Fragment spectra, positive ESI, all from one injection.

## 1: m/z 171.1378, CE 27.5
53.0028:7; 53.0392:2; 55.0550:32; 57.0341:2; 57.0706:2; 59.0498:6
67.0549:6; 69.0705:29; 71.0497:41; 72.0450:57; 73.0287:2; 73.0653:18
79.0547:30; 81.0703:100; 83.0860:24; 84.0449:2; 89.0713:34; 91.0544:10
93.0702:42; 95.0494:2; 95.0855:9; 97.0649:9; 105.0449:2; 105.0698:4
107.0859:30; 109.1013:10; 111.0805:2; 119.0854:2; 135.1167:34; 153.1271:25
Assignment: Likely formula C10H18O2 ([M+H]+, ion C10H19O2+). Estimated probability 0.96.
Assigned peaks: 53.0028 = C3HO+; 55.0550 = C4H7+; 59.0498 = C3H7O+; 67.0549 = C5H7+; 69.0705 = C5H9+; 71.0497 = C4H7O+; 73.0653 = C4H9O+; 79.0547 = C6H7+; 81.0703 = C6H9+; 83.0860 = C6H11+; 91.0544 = C7H7+; 93.0702 = C7H9+; 95.0855 = C7H11+; 97.0649 = C6H9O+; 107.0859 = C8H11+; 109.1013 = C8H13+; 135.1167 = C10H15+; 153.1271 = C10H17O+

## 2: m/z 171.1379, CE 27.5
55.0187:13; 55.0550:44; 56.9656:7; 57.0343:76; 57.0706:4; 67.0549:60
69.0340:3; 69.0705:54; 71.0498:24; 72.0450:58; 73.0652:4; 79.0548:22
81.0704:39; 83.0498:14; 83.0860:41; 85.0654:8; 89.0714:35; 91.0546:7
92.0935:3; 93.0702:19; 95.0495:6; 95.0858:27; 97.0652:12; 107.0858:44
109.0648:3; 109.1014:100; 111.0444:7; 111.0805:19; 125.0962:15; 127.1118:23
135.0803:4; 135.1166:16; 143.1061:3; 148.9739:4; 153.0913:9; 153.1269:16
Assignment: Likely formula C10H18O2 ([M+H]+, ion C10H19O2+). Estimated probability 0.97.
Assigned peaks: 55.0187 = C3H3O+; 55.0550 = C4H7+; 57.0343 = C3H5O+; 67.0549 = C5H7+; 69.0705 = C5H9+; 71.0498 = C4H7O+; 79.0548 = C6H7+; 81.0704 = C6H9+; 83.0498 = C5H7O+; 83.0860 = C6H11+; 85.0654 = C5H9O+; 91.0546 = C7H7+; 93.0702 = C7H9+; 95.0858 = C7H11+; 97.0652 = C6H9O+; 107.0858 = C8H11+; 109.1014 = C8H13+; 111.0805 = C7H11O+; 125.0962 = C8H13O+; 127.1118 = C8H15O+; 135.1166 = C10H15+; 153.1269 = C10H17O+

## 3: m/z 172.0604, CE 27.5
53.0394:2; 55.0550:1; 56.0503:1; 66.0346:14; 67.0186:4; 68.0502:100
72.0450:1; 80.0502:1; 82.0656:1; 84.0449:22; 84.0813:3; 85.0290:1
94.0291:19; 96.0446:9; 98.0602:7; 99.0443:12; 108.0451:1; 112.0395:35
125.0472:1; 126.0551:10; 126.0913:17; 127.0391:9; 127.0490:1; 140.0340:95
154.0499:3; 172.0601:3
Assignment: Likely formula C7H9NO4 ([M+H]+, ion C7H10NO4+). Estimated probability 0.84.
Assigned peaks: 66.0346 = C4H4N+; 67.0186 = C4H3O+; 68.0502 = C4H6N+; 84.0449 = C4H6NO+; 94.0291 = C5H4NO+; 96.0446 = C5H6NO+; 98.0602 = C5H8NO+; 99.0443 = C5H7O2+; 112.0395 = C5H6NO2+; 126.0551 = C6H8NO2+; 127.0391 = C6H7O3+; 140.0340 = C6H6NO3+; 172.0601 = C7H10NO4+ precursor

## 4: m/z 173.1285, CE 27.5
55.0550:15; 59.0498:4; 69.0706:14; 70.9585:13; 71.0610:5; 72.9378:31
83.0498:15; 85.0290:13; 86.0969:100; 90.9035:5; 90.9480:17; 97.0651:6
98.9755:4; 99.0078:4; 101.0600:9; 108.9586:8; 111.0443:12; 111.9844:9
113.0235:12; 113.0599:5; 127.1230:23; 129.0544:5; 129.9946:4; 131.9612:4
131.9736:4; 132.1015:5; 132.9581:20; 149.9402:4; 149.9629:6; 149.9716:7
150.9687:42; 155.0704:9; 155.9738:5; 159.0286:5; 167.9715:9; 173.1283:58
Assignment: Likely formula C8H16N2O2 ([M+H]+, ion C8H17N2O2+). Likely class: Carboxylic acids and derivatives. Estimated probability 0.94.
Assigned peaks: 55.0550 = C4H7+; 59.0498 = C3H7O+; 69.0706 = C5H9+; 71.0610 = C3H7N2+; 83.0498 = C5H7O+; 85.0290 = C4H5O2+; 86.0969 = C5H12N+; 97.0651 = C6H9O+; 101.0600 = C5H9O2+; 113.0599 = C6H9O2+; 127.1230 = C7H15N2+; 132.1015 = C6H14NO2+; 173.1283 = C8H17N2O2+ precursor

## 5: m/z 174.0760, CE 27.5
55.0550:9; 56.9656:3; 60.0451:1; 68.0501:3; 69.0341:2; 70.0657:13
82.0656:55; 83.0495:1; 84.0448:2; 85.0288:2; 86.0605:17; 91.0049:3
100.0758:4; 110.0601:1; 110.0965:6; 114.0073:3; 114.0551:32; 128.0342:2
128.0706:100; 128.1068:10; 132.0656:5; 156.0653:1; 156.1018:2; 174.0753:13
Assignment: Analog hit: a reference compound | CC(NC(CC(=O)O)C(=O)O)C(=O)O | [M+H]+ | delta -31.9898 | -O2. So [M+H]+ of C7H11NO4. Suggests two oxygens fewer. The formula is firmer than the structure.
Assigned peaks: 68.0501 = C4H6N+; 70.0657 = C4H8N+; 82.0656 = C5H8N+; 86.0605 = C4H8NO+; 100.0758 = C5H10NO+; 110.0601 = C6H8NO+; 114.0551 = C5H8NO2+; 128.0706 = C6H10NO2+; 132.0656 = C5H10NO3+; 156.0653 = C7H10NO3+; 174.0753 = C7H12NO4+ precursor

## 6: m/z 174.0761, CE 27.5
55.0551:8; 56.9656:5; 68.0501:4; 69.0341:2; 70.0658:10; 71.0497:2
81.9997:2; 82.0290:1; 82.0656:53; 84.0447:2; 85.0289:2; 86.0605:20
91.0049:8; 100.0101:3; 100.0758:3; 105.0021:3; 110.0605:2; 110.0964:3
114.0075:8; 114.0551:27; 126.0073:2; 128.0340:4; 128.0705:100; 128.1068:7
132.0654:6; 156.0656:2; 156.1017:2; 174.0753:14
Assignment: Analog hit: a known compound | CC(NC(CC(=O)O)C(=O)O)C(=O)O | [M+H]+ | delta -31.9898 | -O2. Formula C7H11NO4, [M+H]+. The link is tentative.
Assigned peaks: 68.0501 = C4H6N+; 70.0658 = C4H8N+; 82.0656 = C5H8N+; 86.0605 = C4H8NO+; 100.0758 = C5H10NO+; 110.0605 = C6H8NO+; 114.0551 = C5H8NO2+; 128.0705 = C6H10NO2+; 132.0654 = C5H10NO3+; 156.0656 = C7H10NO3+; 174.0753 = C7H12NO4+ precursor

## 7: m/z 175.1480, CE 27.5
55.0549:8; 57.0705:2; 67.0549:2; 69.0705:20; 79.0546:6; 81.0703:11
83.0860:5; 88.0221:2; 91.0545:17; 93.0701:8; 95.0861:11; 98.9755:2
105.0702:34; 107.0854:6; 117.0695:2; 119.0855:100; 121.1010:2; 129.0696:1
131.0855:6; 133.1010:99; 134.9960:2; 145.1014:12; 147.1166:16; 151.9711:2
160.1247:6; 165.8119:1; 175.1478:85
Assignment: The ion is C13H19+. Estimated probability 1.00.
Chance of each structure for C13H20O [M+H-H2O]+: 2,5,5-trimethyl-1,3,6,7-tetrahydronaphthalen-2-ol, CC1(O)CC=C2C(=CCCC2(C)C)C1 (12%); CC1=CC2=CC(O)CC(C)(C)C2CC1 (in silico) (3%); none of these (85%)
Assigned peaks: 55.0549 = C4H7+; 69.0705 = C5H9+; 79.0546 = C6H7+; 81.0703 = C6H9+; 83.0860 = C6H11+; 91.0545 = C7H7+; 93.0701 = C7H9+; 95.0861 = C7H11+; 105.0702 = C8H9+; 107.0854 = C8H11+; 119.0855 = C9H11+; 131.0855 = C10H11+; 133.1010 = C10H13+; 145.1014 = C11H13+; 147.1166 = C11H15+; 175.1478 = C13H19+ precursor

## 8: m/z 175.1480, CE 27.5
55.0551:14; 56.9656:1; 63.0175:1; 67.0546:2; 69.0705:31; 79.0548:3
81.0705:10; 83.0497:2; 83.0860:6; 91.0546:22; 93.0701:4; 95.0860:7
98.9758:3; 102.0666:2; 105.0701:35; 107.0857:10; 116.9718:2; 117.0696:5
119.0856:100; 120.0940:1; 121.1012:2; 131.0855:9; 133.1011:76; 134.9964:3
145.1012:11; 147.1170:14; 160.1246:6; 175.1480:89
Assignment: The ion is C13H19+. Estimated probability 1.00.
Chance of each structure for C13H20O [M+H-H2O]+: 2,5,5-trimethyl-1,3,6,7-tetrahydronaphthalen-2-ol, CC1(O)CC=C2C(=CCCC2(C)C)C1 (12%); CC1=CC2=CC(O)CC(C)(C)C2CC1 (in silico) (3%); none of these (85%)
Assigned peaks: 55.0551 = C4H7+; 69.0705 = C5H9+; 81.0705 = C6H9+; 83.0860 = C6H11+; 91.0546 = C7H7+; 95.0860 = C7H11+; 105.0701 = C8H9+; 107.0857 = C8H11+; 117.0696 = C9H9+; 119.0856 = C9H11+; 131.0855 = C10H11+; 133.1011 = C10H13+; 145.1012 = C11H13+; 147.1170 = C11H15+; 175.1480 = C13H19+ precursor

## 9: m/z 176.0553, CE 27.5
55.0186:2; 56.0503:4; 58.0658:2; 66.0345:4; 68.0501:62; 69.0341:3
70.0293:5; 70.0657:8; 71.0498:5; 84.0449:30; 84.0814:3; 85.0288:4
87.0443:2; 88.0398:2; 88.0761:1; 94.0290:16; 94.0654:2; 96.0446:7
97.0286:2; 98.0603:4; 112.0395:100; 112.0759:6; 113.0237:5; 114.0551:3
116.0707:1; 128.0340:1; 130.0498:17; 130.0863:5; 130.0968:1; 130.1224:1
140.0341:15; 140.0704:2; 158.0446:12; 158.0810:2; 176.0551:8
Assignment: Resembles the [M+H-H2O]+ spectrum of Quinic acid (O=C(O)C1(O)CC(O)C(O)C(O)C1, m/z 175.0601); the precursor differs by +N -CH. That gives C6H10NO5+. Treat the relationship as a lead only.
Assigned peaks: 55.0186 = C3H3O+; 56.0503 = C3H6N+; 66.0345 = C4H4N+; 68.0501 = C4H6N+; 69.0341 = C4H5O+; 70.0293 = C3H4NO+; 84.0449 = C4H6NO+; 85.0288 = C4H5O2+; 87.0443 = C4H7O2+; 88.0398 = C3H6NO2+; 94.0290 = C5H4NO+; 96.0446 = C5H6NO+; 97.0286 = C5H5O2+; 112.0395 = C5H6NO2+; 113.0237 = C5H5O3+; 130.0498 = C5H8NO3+; 140.0341 = C6H6NO3+; 158.0446 = C6H8NO4+; 176.0551 = C6H10NO5+ precursor

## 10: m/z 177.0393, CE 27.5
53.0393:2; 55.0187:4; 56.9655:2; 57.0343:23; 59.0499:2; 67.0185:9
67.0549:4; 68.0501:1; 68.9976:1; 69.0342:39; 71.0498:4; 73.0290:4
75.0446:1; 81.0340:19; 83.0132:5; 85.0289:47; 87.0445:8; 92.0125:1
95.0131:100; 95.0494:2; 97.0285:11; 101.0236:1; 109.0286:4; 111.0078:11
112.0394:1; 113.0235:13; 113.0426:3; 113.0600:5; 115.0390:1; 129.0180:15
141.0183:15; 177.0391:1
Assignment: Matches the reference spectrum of Ascorbic acid. Formula C6H8O6, ion [M+H]+, structure C1(O)=C(O)C(C(O)CO)OC1=O. Alternative with the same formula: OCC(O)c1oc(O)c(O)c1O.
Assigned peaks: 55.0187 = C3H3O+; 57.0343 = C3H5O+; 67.0185 = C4H3O+; 69.0342 = C4H5O+; 73.0290 = C3H5O2+; 83.0132 = C4H3O2+; 85.0289 = C4H5O2+; 95.0131 = C5H3O2+; 97.0285 = C5H5O2+; 101.0236 = C4H5O3+; 111.0078 = C5H3O3+; 113.0235 = C5H5O3+; 115.0390 = C5H7O3+; 129.0180 = C5H5O4+; 141.0183 = C6H5O4+; 177.0391 = C6H9O6+ precursor

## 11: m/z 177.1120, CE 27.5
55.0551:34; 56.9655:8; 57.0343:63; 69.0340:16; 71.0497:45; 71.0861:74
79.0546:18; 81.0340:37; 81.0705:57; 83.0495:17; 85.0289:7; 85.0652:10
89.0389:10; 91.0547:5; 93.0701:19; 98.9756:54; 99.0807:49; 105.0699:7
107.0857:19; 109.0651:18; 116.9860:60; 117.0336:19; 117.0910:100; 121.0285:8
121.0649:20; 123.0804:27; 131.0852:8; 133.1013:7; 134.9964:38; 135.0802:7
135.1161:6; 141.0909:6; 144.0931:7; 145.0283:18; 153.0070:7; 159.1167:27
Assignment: The ion is C8H17O4+. Estimated probability 0.98.
Assigned peaks: 55.0551 = C4H7+; 57.0343 = C3H5O+; 69.0340 = C4H5O+; 71.0497 = C4H7O+; 71.0861 = C5H11+; 79.0546 = C6H7+; 81.0340 = C5H5O+; 81.0705 = C6H9+; 83.0495 = C5H7O+; 85.0289 = C4H5O2+; 85.0652 = C5H9O+; 89.0389 = C7H5+; 91.0547 = C7H7+; 93.0701 = C7H9+; 99.0807 = C6H11O+; 105.0699 = C8H9+; 109.0651 = C7H9O+; 117.0910 = C6H13O2+; 123.0804 = C8H11O+; 141.0909 = C8H13O2+

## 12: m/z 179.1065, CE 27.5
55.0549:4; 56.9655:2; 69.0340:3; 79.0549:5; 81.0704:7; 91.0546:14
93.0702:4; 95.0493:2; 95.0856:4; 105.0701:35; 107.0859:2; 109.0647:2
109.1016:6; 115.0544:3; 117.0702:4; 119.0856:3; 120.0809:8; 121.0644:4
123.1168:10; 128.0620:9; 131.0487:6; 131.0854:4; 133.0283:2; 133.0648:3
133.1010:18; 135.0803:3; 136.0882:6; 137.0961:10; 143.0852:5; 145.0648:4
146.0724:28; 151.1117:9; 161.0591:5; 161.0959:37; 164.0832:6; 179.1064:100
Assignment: Formula C11H14O2 ([M+H]+), rings plus double bonds: 5. No structure assigned.
Assigned peaks: 55.0549 = C4H7+; 69.0340 = C4H5O+; 79.0549 = C6H7+; 81.0704 = C6H9+; 91.0546 = C7H7+; 93.0702 = C7H9+; 95.0493 = C6H7O+; 95.0856 = C7H11+; 105.0701 = C8H9+; 107.0859 = C8H11+; 109.0647 = C7H9O+; 109.1016 = C8H13+; 115.0544 = C9H7+; 117.0702 = C9H9+; 119.0856 = C9H11+; 121.0644 = C8H9O+; 123.1168 = C9H15+; 128.0620 = C10H8+•; 131.0487 = C9H7O+; 131.0854 = C10H11+; 133.0648 = C9H9O+; 133.1010 = C10H13+; 135.0803 = C9H11O+; 136.0882 = C9H12O+•; 137.0961 = C9H13O+; 143.0852 = C11H11+; 145.0648 = C10H9O+; 146.0724 = C10H10O+•; 151.1117 = C10H15O+; 161.0959 = C11H13O+; 164.0832 = C10H12O2+•; 179.1064 = C11H15O2+ precursor

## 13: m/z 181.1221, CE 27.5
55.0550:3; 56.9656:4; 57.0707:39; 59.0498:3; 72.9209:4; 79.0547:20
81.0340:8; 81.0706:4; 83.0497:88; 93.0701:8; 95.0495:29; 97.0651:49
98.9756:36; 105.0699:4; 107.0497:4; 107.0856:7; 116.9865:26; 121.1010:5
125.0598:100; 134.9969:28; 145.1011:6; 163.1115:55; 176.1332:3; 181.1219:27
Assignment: The ion is C11H17O2+. Estimated probability 1.00.
Assigned peaks: 57.0707 = C4H9+; 79.0547 = C6H7+; 81.0340 = C5H5O+; 81.0706 = C6H9+; 83.0497 = C5H7O+; 93.0701 = C7H9+; 95.0495 = C6H7O+; 97.0651 = C6H9O+; 107.0856 = C8H11+; 121.1010 = C9H13+; 125.0598 = C7H9O2+; 145.1011 = C11H13+; 163.1115 = C11H15O+; 181.1219 = C11H17O2+ precursor

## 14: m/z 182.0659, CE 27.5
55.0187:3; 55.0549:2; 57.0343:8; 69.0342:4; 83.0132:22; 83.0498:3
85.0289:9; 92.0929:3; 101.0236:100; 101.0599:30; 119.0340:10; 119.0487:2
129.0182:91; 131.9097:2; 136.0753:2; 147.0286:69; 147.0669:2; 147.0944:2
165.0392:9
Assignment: Likely formula C5H8O6 ([M+NH4]+, ion C5H12NO6+). Estimated probability 0.99.
Chance of each structure for C5H8O6 [M+NH4]+: xyluronic acid, O=CC(O)C(O)C(O)C(=O)O (16%); 2-(dihydroxymethyl)butanedioic acid, O=C(O)CC(C(=O)O)C(O)O (9%); 3,4,5-trihydroxyoxolane-2-carboxylic acid, O=C(O)C1OC(O)C(O)C1O (4%); 2,3-dihydroxypentanedioic acid, O=C(O)CC(O)C(O)C(=O)O (3%); none of these (68%)
Assigned peaks: 57.0343 = C3H5O+; 83.0132 = C4H3O2+; 85.0289 = C4H5O2+; 101.0236 = C4H5O3+; 119.0340 = C4H7O4+; 129.0182 = C5H5O4+; 147.0286 = C5H7O5+; 165.0392 = C5H9O6+

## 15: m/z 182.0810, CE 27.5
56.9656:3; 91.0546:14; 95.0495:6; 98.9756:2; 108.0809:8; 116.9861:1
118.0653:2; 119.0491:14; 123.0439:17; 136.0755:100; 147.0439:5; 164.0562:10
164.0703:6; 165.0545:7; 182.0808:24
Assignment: Putatively Tyrosine (C9H11NO3, [M+H]+): NC(Cc1ccc(O)cc1)C(=O)O. (Organic acids and derivatives / Carboxylic acids and derivatives).
Assigned peaks: 91.0546 = C7H7+; 95.0495 = C6H7O+; 119.0491 = C8H7O+; 123.0439 = C7H7O2+; 136.0755 = C8H10NO+; 147.0439 = C9H7O2+; 165.0545 = C9H9O3+; 182.0808 = C9H12NO3+ precursor

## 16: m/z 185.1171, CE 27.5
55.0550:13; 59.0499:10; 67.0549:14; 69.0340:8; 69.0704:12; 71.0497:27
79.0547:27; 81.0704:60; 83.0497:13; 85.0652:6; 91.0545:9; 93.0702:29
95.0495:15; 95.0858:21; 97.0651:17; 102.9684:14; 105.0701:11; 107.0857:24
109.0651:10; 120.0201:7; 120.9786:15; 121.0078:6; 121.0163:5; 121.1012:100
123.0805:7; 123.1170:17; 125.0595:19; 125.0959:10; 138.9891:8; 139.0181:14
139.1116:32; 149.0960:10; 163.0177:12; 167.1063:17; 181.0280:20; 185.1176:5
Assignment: The ion is C10H17O3+. Estimated probability 1.00.
Assigned peaks: 55.0550 = C4H7+; 59.0499 = C3H7O+; 67.0549 = C5H7+; 69.0340 = C4H5O+; 69.0704 = C5H9+; 71.0497 = C4H7O+; 79.0547 = C6H7+; 81.0704 = C6H9+; 83.0497 = C5H7O+; 85.0652 = C5H9O+; 91.0545 = C7H7+; 93.0702 = C7H9+; 95.0495 = C6H7O+; 95.0858 = C7H11+; 97.0651 = C6H9O+; 105.0701 = C8H9+; 107.0857 = C8H11+; 109.0651 = C7H9O+; 121.1012 = C9H13+; 123.0805 = C8H11O+; 123.1170 = C9H15+; 125.0595 = C7H9O2+; 125.0959 = C8H13O+; 139.1116 = C9H15O+; 149.0960 = C10H13O+; 167.1063 = C10H15O2+; 185.1176 = C10H17O3+ precursor

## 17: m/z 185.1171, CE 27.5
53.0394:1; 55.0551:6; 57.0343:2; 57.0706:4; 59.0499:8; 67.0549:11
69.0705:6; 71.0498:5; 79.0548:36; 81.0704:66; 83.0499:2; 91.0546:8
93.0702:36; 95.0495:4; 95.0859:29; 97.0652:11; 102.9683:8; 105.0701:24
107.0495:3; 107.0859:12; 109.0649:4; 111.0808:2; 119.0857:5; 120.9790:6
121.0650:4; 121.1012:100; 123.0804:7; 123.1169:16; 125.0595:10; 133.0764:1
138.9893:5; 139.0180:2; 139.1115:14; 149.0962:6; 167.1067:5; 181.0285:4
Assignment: Likely formula C10H16O3 ([M+H]+, ion C10H17O3+). Estimated probability 0.92.
Assigned peaks: 55.0551 = C4H7+; 57.0706 = C4H9+; 59.0499 = C3H7O+; 67.0549 = C5H7+; 69.0705 = C5H9+; 71.0498 = C4H7O+; 79.0548 = C6H7+; 81.0704 = C6H9+; 91.0546 = C7H7+; 93.0702 = C7H9+; 95.0495 = C6H7O+; 95.0859 = C7H11+; 97.0652 = C6H9O+; 105.0701 = C8H9+; 107.0859 = C8H11+; 109.0649 = C7H9O+; 119.0857 = C9H11+; 121.0650 = C8H9O+; 121.1012 = C9H13+; 123.0804 = C8H11O+; 123.1169 = C9H15+; 125.0595 = C7H9O2+; 139.1115 = C9H15O+; 149.0962 = C10H13O+; 167.1067 = C10H15O2+

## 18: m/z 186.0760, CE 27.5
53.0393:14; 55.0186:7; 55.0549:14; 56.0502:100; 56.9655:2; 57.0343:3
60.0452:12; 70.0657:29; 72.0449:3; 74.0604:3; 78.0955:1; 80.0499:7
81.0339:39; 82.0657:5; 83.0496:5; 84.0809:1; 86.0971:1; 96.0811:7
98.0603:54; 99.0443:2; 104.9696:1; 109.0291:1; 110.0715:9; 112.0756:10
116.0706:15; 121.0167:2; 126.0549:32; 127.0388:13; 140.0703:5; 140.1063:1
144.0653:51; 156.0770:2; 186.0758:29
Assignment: The ion is C8H12NO4+. Estimated probability 1.00.
Chance of each structure for C8H13NO5 [M+H-H2O]+: N2-Acetyl-aminoadipate, CC(=O)NC(CCCC(=O)O)C(=O)O (13%); none of these (87%)
Assigned peaks: 53.0393 = C4H5+; 55.0186 = C3H3O+; 55.0549 = C4H7+; 56.0502 = C3H6N+; 60.0452 = C2H6NO+; 70.0657 = C4H8N+; 80.0499 = C5H6N+; 81.0339 = C5H5O+; 82.0657 = C5H8N+; 83.0496 = C5H7O+; 96.0811 = C6H10N+; 98.0603 = C5H8NO+; 112.0756 = C6H10NO+; 116.0706 = C5H10NO2+; 126.0549 = C6H8NO2+; 127.0388 = C6H7O3+; 140.0703 = C7H10NO2+; 144.0653 = C6H10NO3+; 186.0758 = C8H12NO4+ precursor

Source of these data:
Study organism: Cercis glabra
Acquired on: Q Exactive
Study: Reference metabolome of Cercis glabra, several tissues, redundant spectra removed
